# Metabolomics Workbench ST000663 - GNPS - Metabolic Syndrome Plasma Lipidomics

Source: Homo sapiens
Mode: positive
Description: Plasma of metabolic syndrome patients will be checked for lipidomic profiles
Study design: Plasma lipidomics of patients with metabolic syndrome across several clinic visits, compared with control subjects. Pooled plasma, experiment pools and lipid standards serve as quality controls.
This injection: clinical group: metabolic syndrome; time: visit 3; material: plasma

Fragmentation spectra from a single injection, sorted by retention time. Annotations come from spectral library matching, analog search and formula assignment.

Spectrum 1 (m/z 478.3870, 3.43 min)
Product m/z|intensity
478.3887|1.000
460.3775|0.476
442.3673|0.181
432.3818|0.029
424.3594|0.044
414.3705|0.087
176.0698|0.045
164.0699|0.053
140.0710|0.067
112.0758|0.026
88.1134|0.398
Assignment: Composition C29H52NO4+; not identified further. Class: Steroids and steroid derivatives.

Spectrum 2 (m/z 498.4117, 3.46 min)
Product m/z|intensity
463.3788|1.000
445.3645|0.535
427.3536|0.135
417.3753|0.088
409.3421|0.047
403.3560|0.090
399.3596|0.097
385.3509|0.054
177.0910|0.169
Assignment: Ion C29H56NO5+, likely [M+NH4]+ of C29H52O5; structure open.

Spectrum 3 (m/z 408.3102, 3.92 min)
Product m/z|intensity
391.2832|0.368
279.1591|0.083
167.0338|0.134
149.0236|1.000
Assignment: Ion C24H42NO4+, likely [M+NH4]+ of C24H38O4; structure open. Class: Benzene and substituted derivatives.
Chance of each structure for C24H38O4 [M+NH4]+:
- 0.43 Bis(2-ethylhexyl) terephthalate, CCCCC(CC)COC(=O)c1ccc(C(=O)OCC(CC)CCCC)cc1
- 0.05 bis(2-ethylhexyl) benzene-1,3-dicarboxylate, CCCCC(CC)COC(=O)c1cccc(C(=O)OCC(CC)CCCC)c1
- 0.52 none of these

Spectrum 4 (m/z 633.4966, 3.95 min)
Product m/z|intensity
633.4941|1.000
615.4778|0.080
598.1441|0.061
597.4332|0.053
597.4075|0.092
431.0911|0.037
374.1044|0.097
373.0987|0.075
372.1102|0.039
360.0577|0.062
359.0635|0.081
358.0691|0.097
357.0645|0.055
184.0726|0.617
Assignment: Fragments are those of a sphingomyelin. Mass fits SM 29:1;O2, C34H69N2O6P, as [M+H]+.

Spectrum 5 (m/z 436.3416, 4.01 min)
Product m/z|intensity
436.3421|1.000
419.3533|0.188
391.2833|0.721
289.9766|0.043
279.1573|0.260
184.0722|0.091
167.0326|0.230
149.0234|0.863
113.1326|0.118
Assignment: Ion C26H46NO4+, likely [M+NH4]+ of C26H42O4; structure open. Class: Benzene and substituted derivatives.

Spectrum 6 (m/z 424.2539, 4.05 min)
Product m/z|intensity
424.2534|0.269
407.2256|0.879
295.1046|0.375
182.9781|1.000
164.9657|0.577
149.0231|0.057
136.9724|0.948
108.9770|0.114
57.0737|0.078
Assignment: Ion C20H42NO4S2+, likely [M+NH4]+ of C20H38O4S2; structure open.
Chance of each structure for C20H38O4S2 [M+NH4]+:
- 0.29 CCCCC(CC)COC(=O)CSSCC(=O)OCC(CC)CCCC
- 0.14 CC(C)CCCCCOC(=O)CSSCC(=O)OCCCCCC(C)C
- 0.07 octyl 2-[(2-octoxy-2-oxoethyl)disulfanyl]acetate, CCCCCCCCOC(=O)CSSCC(=O)OCCCCCCCC
- 0.04 CCCCC(C)CCOC(=O)CSSCC(=O)OCCC(C)CCCC
- 0.03 CC(C)CCC(C)COC(=O)CSSCC(=O)OCC(C)CCC(C)C
- 0.43 none of these

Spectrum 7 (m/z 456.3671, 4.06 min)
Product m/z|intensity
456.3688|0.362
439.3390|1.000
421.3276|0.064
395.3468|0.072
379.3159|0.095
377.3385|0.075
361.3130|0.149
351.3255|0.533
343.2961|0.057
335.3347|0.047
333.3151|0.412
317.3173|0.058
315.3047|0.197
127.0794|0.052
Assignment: Ion C26H50NO5+, likely [M+NH4]+ of C26H46O5; structure open.
Chance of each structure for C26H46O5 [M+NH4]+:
- 0.46 CCCCCCCCCCCCCCCCCC=C1CC(CO)(COC(C)=O)OC1=O
- 0.54 none of these

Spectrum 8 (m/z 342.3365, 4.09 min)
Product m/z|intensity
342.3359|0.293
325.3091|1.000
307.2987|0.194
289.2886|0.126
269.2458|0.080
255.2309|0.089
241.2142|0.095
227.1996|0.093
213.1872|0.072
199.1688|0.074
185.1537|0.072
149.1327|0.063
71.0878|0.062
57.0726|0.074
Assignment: Composition C21H44NO2+; not identified further.
Chance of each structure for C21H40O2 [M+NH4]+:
- 0.10 10-[(1R,2S)-2-octylcyclopropyl]decanoic acid, CCCCCCCCC1CC1CCCCCCCCCC(=O)O
- 0.90 none of these

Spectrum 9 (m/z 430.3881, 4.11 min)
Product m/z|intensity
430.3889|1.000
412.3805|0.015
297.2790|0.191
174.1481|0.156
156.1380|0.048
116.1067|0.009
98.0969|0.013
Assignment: Ion C25H52NO4+, likely [M+H]+ of C25H51NO4; structure open. Class: Fatty Acyls.
Chance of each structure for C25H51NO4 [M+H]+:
- 0.17 CCCCCCCCCCCCCCCC(=O)OC(C)CN(CC(C)O)CC(C)O (in silico)
- 0.83 none of these

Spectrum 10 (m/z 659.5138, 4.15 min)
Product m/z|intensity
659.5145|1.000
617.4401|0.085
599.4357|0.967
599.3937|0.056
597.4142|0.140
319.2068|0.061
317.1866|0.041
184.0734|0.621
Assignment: SM 31:2;O2, C36H71N2O6P, [M+H]+; sphingomyelin by its class-specific fragments.

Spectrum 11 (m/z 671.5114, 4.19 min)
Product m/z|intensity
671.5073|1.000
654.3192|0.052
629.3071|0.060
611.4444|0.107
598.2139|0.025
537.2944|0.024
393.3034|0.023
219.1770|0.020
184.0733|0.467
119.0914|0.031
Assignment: Level 3: SM 32:3;O2 | C37H71N2O6P | [M+H]+.

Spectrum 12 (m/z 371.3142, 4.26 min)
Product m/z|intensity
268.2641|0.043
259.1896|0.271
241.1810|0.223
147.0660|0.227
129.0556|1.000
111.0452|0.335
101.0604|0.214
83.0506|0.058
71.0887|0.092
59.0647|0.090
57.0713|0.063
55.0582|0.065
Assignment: C22H42O4, seen as [M+H]+. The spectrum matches Di(2-ethylhexyl) adipate, CCCCC(CC)COC(=O)CCCCC(=O)OCC(CC)CCCC (MSI level 2). No standard was run, so an isomer is possible. Class: Fatty Acyls.

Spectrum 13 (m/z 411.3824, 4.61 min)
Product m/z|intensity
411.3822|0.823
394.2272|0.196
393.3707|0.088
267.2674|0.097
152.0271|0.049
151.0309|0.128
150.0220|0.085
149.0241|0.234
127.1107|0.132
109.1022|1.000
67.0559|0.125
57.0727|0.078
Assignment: Composition C26H51O3+; not identified further. Class: Fatty Acyls.

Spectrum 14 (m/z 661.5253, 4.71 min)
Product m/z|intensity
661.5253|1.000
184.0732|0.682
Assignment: Ion C36H74N2O6P+, likely [M+H]+ of C36H73N2O6P; structure open. Class: Sphingolipids.

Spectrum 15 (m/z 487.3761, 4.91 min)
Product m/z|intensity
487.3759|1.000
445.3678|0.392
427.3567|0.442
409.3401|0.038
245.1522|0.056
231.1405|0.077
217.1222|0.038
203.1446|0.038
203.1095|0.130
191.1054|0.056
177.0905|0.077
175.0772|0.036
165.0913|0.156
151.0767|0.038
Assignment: Composition C31H51O4+; not identified further. Class: Prenol lipids.

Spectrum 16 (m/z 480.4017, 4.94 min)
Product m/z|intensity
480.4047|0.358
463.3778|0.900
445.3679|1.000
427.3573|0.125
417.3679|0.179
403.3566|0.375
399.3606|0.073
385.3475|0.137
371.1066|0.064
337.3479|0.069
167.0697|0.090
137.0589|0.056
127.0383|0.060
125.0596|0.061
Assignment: Composition C29H54NO4+; not identified further.

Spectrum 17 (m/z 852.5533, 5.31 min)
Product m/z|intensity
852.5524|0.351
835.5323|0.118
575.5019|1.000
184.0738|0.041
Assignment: Level 3: PI 34:2 | C43H79O13P | [M+NH4]+. Only the total of carbons and double bonds is known.

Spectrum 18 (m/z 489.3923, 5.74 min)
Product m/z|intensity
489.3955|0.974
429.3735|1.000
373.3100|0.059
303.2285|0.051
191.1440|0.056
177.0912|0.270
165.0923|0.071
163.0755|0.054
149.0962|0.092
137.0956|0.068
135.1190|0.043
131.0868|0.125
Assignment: Composition C31H53O4+; not identified further.

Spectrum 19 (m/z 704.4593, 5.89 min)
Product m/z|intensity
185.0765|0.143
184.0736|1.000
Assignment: ether phosphatidylcholine; PC O-32:8; C40H66NO7P; [M+H]+. Only the total of carbons and double bonds is known.

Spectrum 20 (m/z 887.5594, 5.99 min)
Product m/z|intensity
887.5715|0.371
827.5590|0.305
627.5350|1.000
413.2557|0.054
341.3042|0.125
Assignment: Ion C47H84O13P+, likely [M+H]+ of C47H83O13P; structure open. Class: Glycerophospholipids.

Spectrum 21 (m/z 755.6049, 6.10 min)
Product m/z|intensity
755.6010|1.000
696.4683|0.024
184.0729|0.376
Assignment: Lipid: SM 38:3;O2 (C43H83N2O6P, [M+H]+). Sum composition; the individual chains are not resolved.

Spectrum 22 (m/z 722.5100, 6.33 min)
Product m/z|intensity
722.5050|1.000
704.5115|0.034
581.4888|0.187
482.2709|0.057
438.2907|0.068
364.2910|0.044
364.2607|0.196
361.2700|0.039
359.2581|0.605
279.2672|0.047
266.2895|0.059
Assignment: Tentative: PE O-36:6 (C41H72NO7P, [M+H]+). Sum composition; the individual chains are not resolved. (ether phosphatidylethanolamine)

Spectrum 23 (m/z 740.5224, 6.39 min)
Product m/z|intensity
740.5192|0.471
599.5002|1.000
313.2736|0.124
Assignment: Composition C41H75NO8P+; not identified further.

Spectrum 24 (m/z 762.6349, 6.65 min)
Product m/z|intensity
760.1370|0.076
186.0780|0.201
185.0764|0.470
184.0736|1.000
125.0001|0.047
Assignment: ether phosphatidylcholine; PC O-35:0; C43H88NO7P; [M+H]+.

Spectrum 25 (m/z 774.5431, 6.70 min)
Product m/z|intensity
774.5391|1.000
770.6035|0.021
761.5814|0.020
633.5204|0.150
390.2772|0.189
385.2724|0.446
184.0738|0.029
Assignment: Composition C45H77NO7P+; not identified further. Class: Glycerophospholipids.

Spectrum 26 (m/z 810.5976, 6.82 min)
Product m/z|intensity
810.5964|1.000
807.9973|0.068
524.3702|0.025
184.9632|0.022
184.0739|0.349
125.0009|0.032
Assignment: phosphatidylcholine; PC 38:4; C46H84NO8P; [M+H]+.

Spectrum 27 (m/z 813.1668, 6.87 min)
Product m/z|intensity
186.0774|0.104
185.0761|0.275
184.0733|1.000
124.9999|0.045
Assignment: Not annotated.

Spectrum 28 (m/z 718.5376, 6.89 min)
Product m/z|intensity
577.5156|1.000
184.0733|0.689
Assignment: Composition C39H77NO8P+; not identified further. Class: Glycerophospholipids.

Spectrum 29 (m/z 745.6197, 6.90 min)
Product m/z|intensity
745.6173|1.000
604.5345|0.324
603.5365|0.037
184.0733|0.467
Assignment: Level 3: SM 37:1;O2 | C42H85N2O6P | [M+H]+. Sum composition; the individual chains are not resolved.

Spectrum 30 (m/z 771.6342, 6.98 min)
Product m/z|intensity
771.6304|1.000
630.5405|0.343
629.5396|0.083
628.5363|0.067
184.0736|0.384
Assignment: Level 3: SM 39:2;O2 | C44H87N2O6P | [M+H]+. Only the total of carbons and double bonds is known.
